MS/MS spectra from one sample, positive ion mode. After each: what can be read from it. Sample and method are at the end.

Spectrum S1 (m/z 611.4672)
55.055(18%) <C4H7+>
67.055(31%) <C5H7+>
79.055(23%) <C6H7+>
81.071(30%) <C6H9+>
91.055(20%) <C7H7+>
93.070(24%) <C7H9+>
95.086(24%) <C7H11+>
105.070(20%) <C8H9+>
131.086(18%) <C10H11+>
611.468(100%) <C39H63O5+ (precursor)>
Composition C39H63O5+; not identified further. Estimated probability 0.99. Energy setting: 27.5.

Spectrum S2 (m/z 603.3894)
73.029(47%) <C3H5O2+>
105.071(17%) <C8H9+>
119.086(26%) <C9H11+>
185.133(66%) <C14H17+>
189.164(32%) <C14H21+>
191.179(21%) <C14H23+>
203.143(100%) <C14H19O+>
249.149(83%) <C15H21O3+>
557.384(57%) <C34H53O6+ (CH2O2 lost)>
603.387(50%) <C35H55O8+ (precursor)>
Composition C35H55O8+; not identified further. Estimated probability 0.98. Energy setting: 27.5.

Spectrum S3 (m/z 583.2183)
122.037(7%)
137.060(100%) <C8H9O2+>
143.049(7%) <C10H7O+>
151.039(5%) <C8H7O3+>
167.071(15%) <C9H11O3+>
173.060(3%)
181.050(11%) <C9H9O4+>
357.134(11%) <C20H21O6+>
387.144(48%) <C21H23O7+>
583.216(4%) <C31H35O11+ (precursor)>
Composition C31H35O11+; not identified further. Estimated probability 0.97. Energy setting: 27.5.

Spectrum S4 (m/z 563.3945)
67.055(99%) <C5H7+>
79.055(64%) <C6H7+>
81.071(100%) <C6H9+>
91.055(51%) <C7H7+>
93.071(69%) <C7H9+>
95.086(79%) <C7H11+>
105.070(57%) <C8H9+>
107.086(47%) <C8H11+>
119.086(42%) <C9H11+>
545.383(75%) <C33H53O6+ (H2O lost)>
Composition C33H55O7+; not identified further. Estimated probability 0.96. Energy setting: 27.5.

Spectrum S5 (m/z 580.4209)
67.055(56%) <C5H7+>
79.055(46%) <C6H7+>
81.034(44%) <C5H5O+>
81.071(54%) <C6H9+>
91.055(44%) <C7H7+>
93.070(49%) <C7H9+>
211.133(49%) <C12H19O3+>
285.170(44%) <C15H25O5+>
335.258(100%) <C21H35O3+>
545.384(59%) <C33H53O6+ (H2O + NH3 lost)>
C33H58NO7+; most likely C33H54O7 as [M+NH4]+. No structure assigned. Estimated probability 0.99. Energy setting: 27.5.

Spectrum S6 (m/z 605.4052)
73.029(100%) <C3H5O2+>
81.071(56%) <C6H9+>
93.071(67%) <C7H9+>
95.086(89%) <C7H11+>
107.086(93%) <C8H11+>
119.086(77%) <C9H11+>
121.102(67%) <C9H13+>
133.101(57%) <C10H13+>
191.180(86%) <C14H23+>
455.353(96%) <C30H47O3+>
C35H57O8+; most likely C35H56O8 as [M+H]+. No structure assigned. Estimated probability 0.94. Energy setting: 27.5.

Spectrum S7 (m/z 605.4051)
73.029(73%) <C3H5O2+>
81.071(53%) <C6H9+>
93.070(46%) <C7H9+>
95.086(53%) <C7H11+>
107.086(65%) <C8H11+>
119.086(35%) <C9H11+>
121.101(58%) <C9H13+>
159.117(33%) <C12H15+>
437.342(43%) <C30H45O2+>
455.352(100%) <C30H47O3+>
C35H57O8+; most likely C35H56O8 as [M+H]+. No structure assigned. Estimated probability 0.93. Energy setting: 27.5.

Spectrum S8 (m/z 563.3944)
67.055(95%) <C5H7+>
79.055(55%) <C6H7+>
81.071(100%) <C6H9+>
91.055(46%) <C7H7+>
93.070(62%) <C7H9+>
95.086(69%) <C7H11+>
105.070(55%) <C8H9+>
107.086(44%) <C8H11+>
119.086(48%) <C9H11+>
545.384(87%) <C33H53O6+ (H2O lost)>
Composition C33H55O7+; not identified further. Estimated probability 0.96. Energy setting: 27.5.

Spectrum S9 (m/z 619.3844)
73.029(42%) <C3H5O2+>
105.070(25%) <C8H9+>
119.086(34%) <C9H11+>
189.164(100%) <C14H21+>
191.180(45%) <C14H23+>
207.175(28%) <C14H23O+>
219.138(27%) <C14H19O2+>
339.217(30%) <C19H31O5+>
423.326(27%) <C29H43O2+>
573.379(37%) <C34H53O7+ (CH2O2 lost)>
C35H55O9+; most likely C35H54O9 as [M+H]+. No structure assigned. Estimated probability 0.94. Energy setting: 27.5.

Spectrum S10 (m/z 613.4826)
67.055(66%) <C5H7+>
69.071(26%) <C5H9+>
79.055(40%) <C6H7+>
81.071(69%) <C6H9+>
91.055(27%) <C7H7+>
93.070(43%) <C7H9+>
95.086(50%) <C7H11+>
105.070(31%) <C8H9+>
107.086(27%) <C8H11+>
613.483(100%) <C39H65O5+ (precursor)>
C39H65O5+; most likely C39H64O5 as [M+H]+. No structure assigned. Likely class: Glycerolipids. Estimated probability 0.98. Energy setting: 27.5.

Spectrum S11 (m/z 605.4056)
73.029(61%) <C3H5O2+>
81.071(33%) <C6H9+>
93.071(37%) <C7H9+>
95.086(41%) <C7H11+>
107.086(48%) <C8H11+>
109.102(33%) <C8H13+>
119.086(35%) <C9H11+>
121.102(43%) <C9H13+>
437.343(52%) <C30H45O2+>
455.353(100%) <C30H47O3+>
C35H57O8+; most likely C35H56O8 as [M+H]+. No structure assigned. Estimated probability 0.94. Energy setting: 27.5.

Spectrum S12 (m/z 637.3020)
421.239(11%)
429.209(13%) <C29H25N4+>
443.224(10%) <C30H27N4+>
485.235(14%) <C32H29N4O+>
503.245(20%)
535.271(26%) <C33H35N4O3+>
545.255(79%) <C34H33N4O3+ (C3H8O3 lost)>
573.250(19%) <C35H33N4O4+ (C2H8O2 lost)>
605.276(81%) <C36H37N4O5+ (CH4O lost)>
637.302(100%) <C37H41N4O6+ (precursor)>
C37H41N4O6+; most likely C37H40N4O6 as [M+H]+. No structure assigned. Estimated probability 0.97. Energy setting: 27.5.
Possible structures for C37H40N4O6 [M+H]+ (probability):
  C=Cc1c(C)c2cc3[nH]c(cc4nc(c(CC(=O)OC)c5nc(cc1[nH]2)C(C)=C5C(=O)OC)C(CCC(=O)OC)C4C)c(C)c3C=C, p=0.23
  not listed, p=0.77

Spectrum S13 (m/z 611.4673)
67.055(48%) <C5H7+>
79.055(31%) <C6H7+>
81.071(48%) <C6H9+>
91.055(36%) <C7H7+>
93.071(38%) <C7H9+>
95.086(37%) <C7H11+>
105.070(34%) <C8H9+>
119.086(30%) <C9H11+>
131.086(27%) <C10H11+>
611.467(100%) <C39H63O5+ (precursor)>
Composition C39H63O5+; not identified further. Estimated probability 0.99. Energy setting: 27.5.

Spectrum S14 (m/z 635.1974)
122.036(5%)
137.060(100%) <C8H9O2+>
143.049(3%)
151.039(2%)
167.070(8%) <C9H11O3+>
173.060(3%)
181.050(14%) <C9H9O4+>
205.086(2%)
357.134(6%) <C20H21O6+>
387.144(63%) <C21H23O7+>
Composition C30H35O15+; not identified further. Estimated probability 0.99. Energy setting: 27.5.

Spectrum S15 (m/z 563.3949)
67.055(58%) <C5H7+>
79.055(38%) <C6H7+>
81.071(100%) <C6H9+>
93.070(42%) <C7H9+>
95.086(45%) <C7H11+>
105.070(38%) <C8H9+>
147.117(45%) <C11H15+>
267.159(35%) <C15H23O4+>
285.170(36%) <C15H25O5+>
335.258(37%) <C21H35O3+>
Composition C33H55O7+; not identified further. Estimated probability 0.98. Energy setting: 27.5.

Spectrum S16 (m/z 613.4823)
67.055(60%) <C5H7+>
79.055(32%) <C6H7+>
81.071(63%) <C6H9+>
93.070(40%) <C7H9+>
95.086(53%) <C7H11+>
105.070(30%) <C8H9+>
107.086(28%) <C8H11+>
109.102(27%) <C8H13+>
119.086(27%) <C9H11+>
613.483(100%) <C39H65O5+ (precursor)>
C39H65O5+; most likely C39H64O5 as [M+H]+. No structure assigned. Estimated probability 0.98. Energy setting: 27.5.

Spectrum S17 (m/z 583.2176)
137.060(100%) <C8H9O2+>
151.039(29%) <C8H7O3+>
161.060(14%) <C10H9O2+>
167.070(74%) <C9H11O3+>
181.050(16%) <C9H9O4+>
235.096(13%) <C13H15O4+>
387.144(14%) <C21H23O7+>
459.165(17%) <C24H27O9+>
565.208(15%) <C31H33O10+ (H2O lost)>
583.220(17%) <C31H35O11+ (precursor)>
Composition C31H35O11+; not identified further. Estimated probability 1.00. Energy setting: 27.5.

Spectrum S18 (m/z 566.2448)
100.113(49%)
125.060(50%) <C7H9O2+>
145.101(67%) <C11H13+>
163.112(56%) <C11H15O+>
173.097(56%) <C12H13O+>
187.112(47%) <C13H15O+>
205.122(34%) <C13H17O2+>
215.107(66%) <C14H15O2+>
233.117(100%) <C14H17O3+>
251.128(52%) <C14H19O4+>
Composition C24H40NO14+; not identified further. Estimated probability 0.96. Energy setting: 27.5.

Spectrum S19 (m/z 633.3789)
91.055(20%) <C7H7+>
95.086(21%) <C7H11+>
105.070(21%) <C8H9+>
119.049(28%) <C8H7O+>
119.086(28%) <C9H11+>
145.101(22%) <C11H13+>
147.044(100%) <C9H7O2+>
159.117(21%) <C12H15+>
173.133(20%) <C13H17+>
187.148(23%) <C14H19+>
C39H53O7+; most likely C39H52O7 as [M+H]+. No structure assigned. Estimated probability 0.92. Energy setting: 27.5.

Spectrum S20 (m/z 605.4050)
95.086(44%) <C7H11+>
105.071(31%) <C8H9+>
107.086(32%) <C8H11+>
119.086(35%) <C9H11+>
121.101(29%) <C9H13+>
133.101(28%) <C10H13+>
135.117(34%) <C10H15+>
191.180(100%) <C14H23+>
201.164(34%) <C15H21+>
455.354(35%) <C30H47O3+>
C35H57O8+; most likely C35H56O8 as [M+H]+. No structure assigned. Estimated probability 0.93. Energy setting: 27.5.

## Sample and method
Species named by the depositors: Rosa multiflora
Acquired on: Q Exactive
Project: Reference metabolome of Rosa multiflora, several tissues, redundant spectra removed
